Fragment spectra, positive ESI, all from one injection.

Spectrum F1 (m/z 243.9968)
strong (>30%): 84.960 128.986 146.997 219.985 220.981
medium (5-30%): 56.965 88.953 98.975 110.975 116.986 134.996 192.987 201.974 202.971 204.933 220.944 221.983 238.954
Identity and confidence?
Unassigned. Retention time: 0.3 min.

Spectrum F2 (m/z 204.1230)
strong (>30%): 85.029 [C4H5O2+] 204.122 [precursor]
medium (5-30%): 60.081 [C3H10N+] 69.034 [C4H5O+] 73.029 [C3H5O2+] 81.034 [C5H5O+] 84.045 [C4H6NO+] 97.028 [C5H5O2+] 99.044 [C5H7O2+] 109.028 [C6H5O2+ (C3H13NO2 lost)] 115.039 [C5H7O3+ (C4H11NO lost)] 126.055 [C6H8NO2+ (C3H10O2 lost)] 127.039 [C6H7O3+ (C3H11NO lost)] 143.034 145.050 [C6H9O4+ (C3H9N lost)] 186.076 186.112 [C9H16NO3+ (H2O lost)]
weak (<5%): 144.102 [C7H14NO2+ (C2H4O2 lost)]
Which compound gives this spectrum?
The ion is C9H18NO4+. Confidence 1.00. Retention time: 0.4 min.

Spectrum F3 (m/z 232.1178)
strong (>30%): 68.050 [C4H6N+] 71.049 [C4H7O+] 82.065 [C5H8N+] 85.029 [C4H5O2+] 98.060 [C5H8NO+] 152.071 [C8H10NO2+ (C2H8O3 lost)] 182.081 [C9H12NO3+ (CH6O2 lost)] 196.097 [C10H14NO3+ (2 H2O lost)] 214.107 [C10H16NO4+ (H2O lost)] 232.118 [precursor]
medium (5-30%): 69.034 [C4H5O+] 100.076 [C5H10NO+] 112.076 [C6H10NO+] 116.071 [C5H10NO2+] 126.091 [C7H12NO+] 164.071 [C9H10NO2+ (CH8O3 lost)] 186.112 [C9H16NO3+ (CH2O2 lost)] 200.092 [C9H14NO4+ (CH4O lost)]
Which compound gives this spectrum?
The ion is C10H18NO5+. Confidence 0.98. Retention time: 0.4 min.

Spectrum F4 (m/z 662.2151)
strong (>30%): 83.049 [C5H7O+] 85.029 [C4H5O2+] 97.028 [C5H5O2+] 111.044 [C6H7O2+] 157.050 [C7H9O4+] 171.065 [C8H11O4+] 259.081 [C11H15O7+] 287.075 [C12H15O8+] 305.086 [C12H17O9+]
medium (5-30%): 71.013 [C3H3O2+] 71.049 [C4H7O+] 95.049 [C6H7O+] 127.039 [C6H7O3+] 129.054 [C6H9O3+] 133.050 [C5H9O4+] 141.018 [C6H5O4+] 189.076 [C8H13O5+] 241.070 [C11H13O6+]
Identity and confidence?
C24H40NO20+; most likely C24H36O20 as [M+NH4]+. No structure assigned. Likely class: Organooxygen compounds. Confidence 0.92. Retention time: 0.4 min.

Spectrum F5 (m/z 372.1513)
strong (>30%): 69.034 [C4H5O+] 85.029 [C4H5O2+] 97.028 [C5H5O2+] 111.044 [C6H7O2+] 127.039 [C6H7O3+] 129.055 [C6H9O3+] 143.034 [C6H7O4+] 145.050 [C6H9O4+] 161.045 [C6H9O5+]
medium (5-30%): 81.034 [C5H5O+] 83.049 [C5H7O+] 99.044 [C5H7O2+] 109.029 [C6H5O2+] 115.039 [C5H7O3+] 129.018 [C5H5O4+] 147.029 [C5H7O5+] 157.050 [C7H9O4+] 175.060 [C7H11O5+]
Best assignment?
C13H26NO11+; most likely C13H22O11 as [M+NH4]+. No structure assigned. Confidence 0.99. Retention time: 0.4 min.

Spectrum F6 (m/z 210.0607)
strong (>30%): 129.018 [C5H5O4+ (CH7NO3 lost)] 147.029 [C5H7O5+ (CH5NO2 lost)] 150.055 157.013 [C6H5O5+ (2 H2O + NH3 lost)] 192.066
medium (5-30%): 69.034 [C4H5O+] 73.029 [C3H5O2+] 85.029 [C4H5O2+] 95.049 96.044 97.028 [C5H5O2+] 115.039 [C5H7O3+ (CH5NO4 lost)] 123.044 139.003 164.070 175.024 [C6H7O6+ (H2O + NH3 lost)] 192.101 193.097
Identity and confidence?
The ion is C6H12NO7+. Confidence 1.00. Retention time: 0.4 min.

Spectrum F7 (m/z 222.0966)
strong (>30%): 73.029 [C3H5O2+] 143.034 [C6H7O4+ (C2H9NO2 lost)]
medium (5-30%): 69.034 [C4H5O+] 97.029 [C5H5O2+] 115.039 [C5H7O3+] 144.037 159.065 [C7H11O4+ (CH5NO2 lost)] 187.060 [C8H11O5+ (H2O + NH3 lost)] 205.071 [C8H13O6+ (NH3 lost)]
weak (<5%): 58.066 87.044 113.060 119.049 161.045 178.123 206.074
Best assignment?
C8H16NO6+; most likely C8H12O6 as [M+NH4]+. No structure assigned. Confidence 1.00. Retention time: 0.4 min.

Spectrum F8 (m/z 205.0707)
strong (>30%): 69.034 [C4H5O+] 73.029 [C3H5O2+] 97.028 [C5H5O2+] 115.039 [C5H7O3+ (C3H6O3 lost)] 130.086 143.034 [C6H7O4+ (C2H6O2 lost)] 188.071
medium (5-30%): 56.965 81.034 [C5H5O+] 85.029 [C4H5O2+] 87.044 [C4H7O2+] 95.060 99.044 [C5H7O2+] 109.029 [C6H5O2+ (C2H8O4 lost)] 127.039 [C6H7O3+ (C2H6O3 lost)] 160.076 162.103 178.086
What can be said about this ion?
The ion is C8H13O6+. Confidence 0.99. Retention time: 0.4 min.

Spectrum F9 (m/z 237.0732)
strong (>30%): 87.044 [C4H7O2+] 127.039 [C6H7O3+] 201.076 [C9H13O5+ (CHNa lost)] 237.073 [precursor]
medium (5-30%): 85.028 [C4H5O2+] 96.045 97.065 [C6H9O+] 115.039 [C5H7O3+] 137.060 [C8H9O2+] 141.055 [C7H9O3+ (C3H5NaO2 lost)] 150.055 155.071 [C8H11O3+ (C2H3NaO2 lost)] 165.055 [C9H9O3+ (CH5NaO2 lost)] 183.065 [C9H11O4+ (CH3NaO lost)] 194.080 214.964 218.082 220.061
What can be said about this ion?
The ion is C10H14NaO5+. This ion alone may not settle the call. Confidence 0.93. Retention time: 0.4 min.

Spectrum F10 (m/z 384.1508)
strong (>30%): 85.029 [C4H5O2+] 97.029 [C5H5O2+] 109.028 [C6H5O2+] 127.039 [C6H7O3+] 145.050 [C6H9O4+] 187.060 [C8H11O5+] 205.071 [C8H13O6+]
medium (5-30%): 69.034 [C4H5O+] 81.034 [C5H5O+] 89.023 [C3H5O3+] 99.044 [C5H7O2+] 115.039 [C5H7O3+] 133.050 [C5H9O4+] 140.068 169.050 [C8H9O4+] 203.029 206.074
weak (<5%): 146.053
Annotation?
C14H26NO11+; most likely C14H22O11 as [M+NH4]+. No structure assigned. Confidence 0.94. Retention time: 0.4 min.

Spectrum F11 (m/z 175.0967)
strong (>30%): 93.070 [C7H9+ (CH6O4 lost)] 97.065 [C6H9O+ (C2H6O3 lost)] 139.075 [C8H11O2+ (2 H2O lost)]
medium (5-30%): 55.018 [C3H3O+] 69.034 [C4H5O+] 85.029 [C4H5O2+ (C4H10O2 lost)] 87.044 [C4H7O2+ (C4H8O2 lost)] 95.049 [C6H7O+ (C2H8O3 lost)] 97.028 [C5H5O2+ (C3H10O2 lost)] 98.068 111.044 [C6H7O2+ (C2H8O2 lost)] 111.080 [C7H11O+ (CH2O2 + H2O lost)] 115.039 [C5H7O3+ (C3H8O lost)] 121.065 [C8H9O+ (3 H2O lost)] 125.003 128.107 140.079 157.086 [C8H13O3+ (H2O lost)]
Identity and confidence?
C8H15O4+; most likely C8H14O4 as [M+H]+. No structure assigned. Confidence 0.80. Retention time: 0.5 min.

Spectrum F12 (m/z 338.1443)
strong (>30%): 95.049 [C6H7O+] 123.044 [C7H7O2+] 141.055 [C7H9O3+]
medium (5-30%): 67.055 [C5H7+] 105.034 [C7H5O+] 142.058 159.065 [C7H11O4+]
weak (<5%): 79.054 81.034 85.029 [C4H5O2+] 96.052 113.060 124.047
Which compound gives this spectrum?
C13H24NO9+; most likely C13H20O9 as [M+NH4]+. No structure assigned. Confidence 0.99. Retention time: 0.5 min.

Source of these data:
Organism: Mus musculus
MS platform: Q Exactive
Preparation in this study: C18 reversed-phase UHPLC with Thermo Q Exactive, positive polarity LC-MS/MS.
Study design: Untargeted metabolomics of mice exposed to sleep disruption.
Strain: C57BL/6N
Treatment: sleep disruption (group not specified)
Method: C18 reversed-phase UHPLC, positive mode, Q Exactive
Dataset: ONR MouseStudy
